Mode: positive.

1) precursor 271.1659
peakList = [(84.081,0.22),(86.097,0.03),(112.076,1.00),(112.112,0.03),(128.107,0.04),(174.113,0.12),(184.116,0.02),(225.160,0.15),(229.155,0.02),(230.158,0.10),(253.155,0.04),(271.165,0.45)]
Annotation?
Likely formula C13H22N2O4 ([M+H]+, ion C13H23N2O4+). Eluted at 1.9 min.
Annotated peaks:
- 84.081 C5H10N+ loss of C8H13NO4
- 112.076 C6H10NO+ loss of C7H13NO3
- 174.113 C8H16NO3+ loss of C5H7NO
- 225.160 C12H21N2O2+ loss of CH2O2
- 271.165 C13H23N2O4+ (precursor)

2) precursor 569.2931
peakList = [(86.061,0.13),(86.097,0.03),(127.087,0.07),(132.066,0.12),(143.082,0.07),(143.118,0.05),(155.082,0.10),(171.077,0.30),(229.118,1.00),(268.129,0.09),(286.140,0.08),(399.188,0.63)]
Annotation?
Likely formula C25H40N6O9 ([M+H]+, ion C25H41N6O9+). Eluted at 1.9 min.
Possible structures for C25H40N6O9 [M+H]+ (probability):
- CC(C)CC(NC(=O)CN)C(=O)N1CC(O)CC1C(=O)NCC(=O)N1CCCC1C(=O)N1CC(O)CC1C(=O)O (in silico): 8%
- CCC(C)C(NC(=O)CN)C(=O)N1CC(O)CC1C(=O)NCC(=O)N1CCCC1C(=O)N1CC(O)CC1C(=O)O (in silico): 3%
- not listed: 89%
Annotated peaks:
- 86.061 C4H8NO+
- 127.087 C6H11N2O+
- 132.066 C5H10NO3+
- 143.082 C6H11N2O2+
- 143.118 C7H15N2O+
- 155.082 C7H11N2O2+
- 171.077 C7H11N2O3+
- 229.118 C10H17N2O4+
- 268.129 C12H18N3O4+
- 286.140 C12H20N3O5+
- 399.188 C17H27N4O7+ loss of C8H14N2O2

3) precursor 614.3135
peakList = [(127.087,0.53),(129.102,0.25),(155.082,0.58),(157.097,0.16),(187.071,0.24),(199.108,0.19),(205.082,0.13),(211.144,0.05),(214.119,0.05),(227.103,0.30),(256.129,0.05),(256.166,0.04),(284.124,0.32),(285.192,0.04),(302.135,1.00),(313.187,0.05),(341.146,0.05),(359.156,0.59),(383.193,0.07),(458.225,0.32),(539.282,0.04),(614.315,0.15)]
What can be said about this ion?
Likely formula C26H43N7O10 ([M+H]+, ion C26H44N7O10+). Eluted at 1.8 min.
Annotated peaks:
- 127.087 C6H11N2O+
- 129.102 C6H13N2O+
- 155.082 C7H11N2O2+
- 157.097 C7H13N2O2+
- 187.071 C7H11N2O4+
- 199.108 C9H15N2O3+
- 205.082 C7H13N2O5+
- 211.144 C11H19N2O2+
- 214.119 C9H16N3O3+
- 227.103 C10H15N2O4+
- 256.129 C11H18N3O4+
- 256.166 C12H22N3O3+
- 284.124 C12H18N3O5+
- 285.192 C13H25N4O3+
- 302.135 C12H20N3O6+
- 359.156 C14H23N4O7+
- 458.225 C19H32N5O8+ loss of C7H12N2O2
- 539.282 C24H39N6O8+ loss of C2H5NO2
- 614.315 C26H44N7O10+ (precursor)

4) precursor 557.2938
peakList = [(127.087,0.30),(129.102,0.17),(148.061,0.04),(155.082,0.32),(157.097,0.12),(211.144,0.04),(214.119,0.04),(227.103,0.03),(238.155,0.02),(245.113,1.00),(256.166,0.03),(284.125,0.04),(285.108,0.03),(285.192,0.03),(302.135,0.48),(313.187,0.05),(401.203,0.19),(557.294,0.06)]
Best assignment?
Likely formula C24H40N6O9 ([M+H]+, ion C24H41N6O9+). Eluted at 1.8 min.
Possible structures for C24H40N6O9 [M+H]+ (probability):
- CC(C)C(NC(=O)CN)C(=O)NC(C(=O)NCC(=O)N1CCCC1C(=O)NC(CCC(=O)O)C(=O)O)C(C)C (in silico): 13%
- CC(C)C(N)C(=O)NCC(=O)NC(C(=O)NCC(=O)N1CCCC1C(=O)NC(CCC(=O)O)C(=O)O)C(C)C (in silico): 4%
- not listed: 83%
Annotated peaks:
- 127.087 C6H11N2O+
- 129.102 C6H13N2O+
- 155.082 C7H11N2O2+
- 157.097 C7H13N2O2+
- 211.144 C11H19N2O2+
- 214.119 C9H16N3O3+
- 245.113 C10H17N2O5+
- 284.125 C12H18N3O5+
- 302.135 C12H20N3O6+
- 401.203 C17H29N4O7+ loss of C7H12N2O2
- 557.294 C24H41N6O9+ (precursor)

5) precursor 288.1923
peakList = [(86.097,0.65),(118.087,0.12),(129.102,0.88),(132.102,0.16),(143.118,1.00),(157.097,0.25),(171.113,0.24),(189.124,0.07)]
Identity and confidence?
Likely formula C13H25N3O4 ([M+H]+, ion C13H26N3O4+). Eluted at 1.9 min.
Possible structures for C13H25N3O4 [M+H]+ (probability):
- Gly-Val-Leu, CC(C)CC(NC(=O)C(NC(=O)CN)C(C)C)C(=O)O: 10%
- Gly-Leu-Val, CC(C)CC(NC(=O)CN)C(=O)NC(C(=O)O)C(C)C: 8%
- Leu-Gly-Val, CC(C)CC(N)C(=O)NCC(=O)NC(C(=O)O)C(C)C: 7%
- Gly-Ile-Val, CCC(C)C(NC(=O)CN)C(=O)NC(C(=O)O)C(C)C: 6%
- Gly-Val-Ile, CCC(C)C(NC(=O)C(NC(=O)CN)C(C)C)C(=O)O: 5%
- not listed: 64%
Annotated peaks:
- 86.097 C5H12N+
- 118.087 C5H12NO2+ loss of C8H14N2O2
- 129.102 C6H13N2O+ loss of C7H13NO3
- 132.102 C6H14NO2+ loss of C7H12N2O2
- 143.118 C7H15N2O+ loss of C6H11NO3
- 157.097 C7H13N2O2+ loss of C6H13NO2
- 171.113 C8H15N2O2+ loss of C5H11NO2
- 189.124 C8H17N2O3+ loss of C5H9NO

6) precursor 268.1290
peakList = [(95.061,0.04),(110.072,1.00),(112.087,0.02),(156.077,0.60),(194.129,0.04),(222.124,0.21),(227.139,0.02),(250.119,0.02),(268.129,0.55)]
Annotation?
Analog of C4:0 N-Acyl Histidine (CCCC(=O)NC(Cc1c[nH]cn1)C(=O)O); mass difference +42.0106, +C2H2O. 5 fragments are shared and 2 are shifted. That gives C12H17N3O4 ([M+H]+). Eluted at 1.9 min.
Annotated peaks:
- 95.061 C5H7N2+ loss of C7H11NO4
- 110.072 C5H8N3+ loss of C7H10O4
- 112.087 C5H10N3+ loss of C7H8O4
- 156.077 C6H10N3O2+ loss of C6H8O2
- 222.124 C11H16N3O2+ loss of CH2O2
- 250.119 C12H16N3O3+ loss of H2O
- 268.129 C12H18N3O4+ (precursor)

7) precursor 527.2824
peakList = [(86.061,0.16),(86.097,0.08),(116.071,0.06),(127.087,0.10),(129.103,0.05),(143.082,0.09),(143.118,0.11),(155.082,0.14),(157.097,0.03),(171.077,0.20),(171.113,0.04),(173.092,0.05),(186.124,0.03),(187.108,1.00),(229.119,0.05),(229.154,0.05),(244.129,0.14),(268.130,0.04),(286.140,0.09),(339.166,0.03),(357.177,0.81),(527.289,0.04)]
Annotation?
Likely formula C23H38N6O8 ([M+H]+, ion C23H39N6O8+). Eluted at 1.9 min.
Possible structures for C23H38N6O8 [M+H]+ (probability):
- CC(C)CC(NC(=O)CN)C(=O)N1CC(O)CC1C(=O)NCC(=O)N1CCCC1C(=O)NC(C)C(=O)O (in silico): 8%
- CCC(C)C(NC(=O)CN)C(=O)N1CC(O)CC1C(=O)NCC(=O)N1CCCC1C(=O)NC(C)C(=O)O (in silico): 4%
- not listed: 88%
Annotated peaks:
- 86.061 C4H8NO+
- 86.097 C5H12N+
- 116.071 C5H10NO2+
- 127.087 C6H11N2O+
- 129.103 C6H13N2O+
- 143.082 C6H11N2O2+
- 143.118 C7H15N2O+
- 155.082 C7H11N2O2+
- 171.077 C7H11N2O3+
- 171.113 C8H15N2O2+
- 173.092 C7H13N2O3+
- 187.108 C8H15N2O3+
- 229.154 C11H21N2O3+
- 244.129 C10H18N3O4+
- 286.140 C12H20N3O5+
- 357.177 C15H25N4O6+ loss of C8H14N2O2
- 527.289 C23H39N6O8+ (precursor)

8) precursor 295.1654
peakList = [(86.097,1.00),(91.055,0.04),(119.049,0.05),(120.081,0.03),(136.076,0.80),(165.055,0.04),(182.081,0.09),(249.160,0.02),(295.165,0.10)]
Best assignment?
Putatively Ile-Tyr (C15H22N2O4, [M+H]+): CCC(C)C(N)C(=O)NC(Cc1ccc(O)cc1)C(=O)O Isomers are not excluded. Eluted at 2.0 min.
Annotated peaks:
- 86.097 C5H12N+
- 91.055 C7H7+
- 119.049 C8H7O+ loss of C7H16N2O3
- 120.081 C8H10N+ loss of C7H13NO4
- 136.076 C8H10NO+ loss of C7H13NO3
- 165.055 C9H9O3+ loss of C6H14N2O
- 182.081 C9H12NO3+ loss of C6H11NO
- 295.165 C15H23N2O4+ (precursor)

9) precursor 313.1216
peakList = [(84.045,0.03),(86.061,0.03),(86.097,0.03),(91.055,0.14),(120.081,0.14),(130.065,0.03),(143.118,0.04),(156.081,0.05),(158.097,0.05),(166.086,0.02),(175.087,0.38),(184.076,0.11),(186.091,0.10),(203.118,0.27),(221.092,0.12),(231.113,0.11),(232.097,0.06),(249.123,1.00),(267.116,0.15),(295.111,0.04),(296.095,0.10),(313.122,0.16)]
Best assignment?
Likely formula C14H20N2O4S ([M+H]+, ion C14H21N2O4S+). Eluted at 1.9 min.
Possible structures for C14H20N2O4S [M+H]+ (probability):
- CS(=O)CCC(N)C(=O)NC(Cc1ccccc1)C(=O)O (in silico): 22%
- not listed: 78%
Annotated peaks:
- 91.055 C7H7+
- 120.081 C8H10N+ loss of C6H11NO4S
- 156.081 C11H10N+ loss of C3H11NO4S
- 158.097 C11H12N+ loss of C3H9NO4S
- 175.087 C10H11N2O+ loss of C4H10O3S
- 184.076 C12H10NO+ loss of C2H11NO3S
- 186.091 C12H12NO+ loss of C2H9NO3S
- 203.118 C12H15N2O+ loss of C2H6O3S
- 221.092 C11H13N2O3+ loss of C3H8OS
- 231.113 C13H15N2O2+ loss of CH6O2S
- 232.097 C13H14NO3+ loss of CH7NOS
- 249.123 C13H17N2O3+ loss of CH4OS
- 267.116 C13H19N2O2S+ loss of CH2O2
- 295.111 C14H19N2O3S+ loss of H2O
- 296.095 C14H18NO4S+ loss of NH3
- 313.122 C14H21N2O4S+ (precursor)

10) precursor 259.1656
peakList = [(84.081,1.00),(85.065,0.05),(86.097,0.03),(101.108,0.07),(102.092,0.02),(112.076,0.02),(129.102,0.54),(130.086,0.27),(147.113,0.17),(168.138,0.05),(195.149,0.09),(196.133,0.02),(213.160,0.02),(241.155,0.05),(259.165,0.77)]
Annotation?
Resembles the [M+H]+ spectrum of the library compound (CCCC=CC(=O)NC(CCCCN)C(=O)O, m/z 243.1703); the precursor differs by +O. 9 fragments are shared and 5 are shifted. So [M+H]+ of C12H22N2O4. Reads as an extra oxygen (hydroxylated or oxidized form). The formula is firmer than the structure. Eluted at 1.9 min.
Annotated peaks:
- 84.081 C5H10N+ loss of C7H13NO4
- 85.065 C5H9O+ loss of C7H14N2O3
- 86.097 C5H12N+ loss of C7H11NO4
- 101.108 C5H13N2+ loss of C7H10O4
- 102.092 C5H12NO+ loss of C7H11NO3
- 112.076 C6H10NO+ loss of C6H13NO3
- 129.102 C6H13N2O+ loss of C6H10O3
- 130.086 C6H12NO2+ loss of C6H11NO2
- 147.113 C6H15N2O2+ loss of C6H8O2
- 196.133 C11H18NO2+ loss of CH5NO2
- 213.160 C11H21N2O2+ loss of CH2O2
- 241.155 C12H21N2O3+ loss of H2O
- 259.165 C12H23N2O4+ (precursor)

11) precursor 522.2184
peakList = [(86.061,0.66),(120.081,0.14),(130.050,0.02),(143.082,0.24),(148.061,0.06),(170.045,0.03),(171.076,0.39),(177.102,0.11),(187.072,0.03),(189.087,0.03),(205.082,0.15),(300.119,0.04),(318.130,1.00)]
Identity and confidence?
Likely formula C23H31N5O9 ([M+H]+, ion C23H32N5O9+). Eluted at 1.9 min.
Possible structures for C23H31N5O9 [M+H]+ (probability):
- NCC(=O)NC(Cc1ccccc1)C(=O)N1CC(O)CC1C(=O)NCC(=O)NC(CCC(=O)O)C(=O)O (in silico): 20%
- not listed: 80%
Annotated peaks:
- 86.061 C4H8NO+
- 120.081 C8H10N+
- 143.082 C6H11N2O2+
- 148.061 C5H10NO4+
- 171.076 C7H11N2O3+
- 177.102 C10H13N2O+
- 205.082 C7H13N2O5+
- 318.130 C12H20N3O7+

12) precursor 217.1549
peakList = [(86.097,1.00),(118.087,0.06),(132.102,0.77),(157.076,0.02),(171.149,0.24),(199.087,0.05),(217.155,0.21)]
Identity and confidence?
Likely formula C10H20N2O3 ([M+H]+, ion C10H21N2O3+). Likely class: Carboxylic acids and derivatives. Eluted at 2.0 min.
Annotated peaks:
- 86.097 C5H12N+ loss of C5H9NO3
- 118.087 C5H12NO2+ loss of C5H9NO
- 132.102 C6H14NO2+ loss of C4H7NO
- 171.149 C9H19N2O+ loss of CH2O2
- 217.155 C10H21N2O3+ (precursor)

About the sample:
Organism or sample type: Alteromonas
Acquired on: Q Exactive
Preparation in this study: Culture extracts, PPL solid-phase extraction, with or without acidification to pH 2; Q Exactive DDA-MS/MS, native ESI with or without post-column iron addition.
Sample metadata: medium: iron-free medium; genotype: wild type; extract: PPL SPE, acidified to pH 2
Title: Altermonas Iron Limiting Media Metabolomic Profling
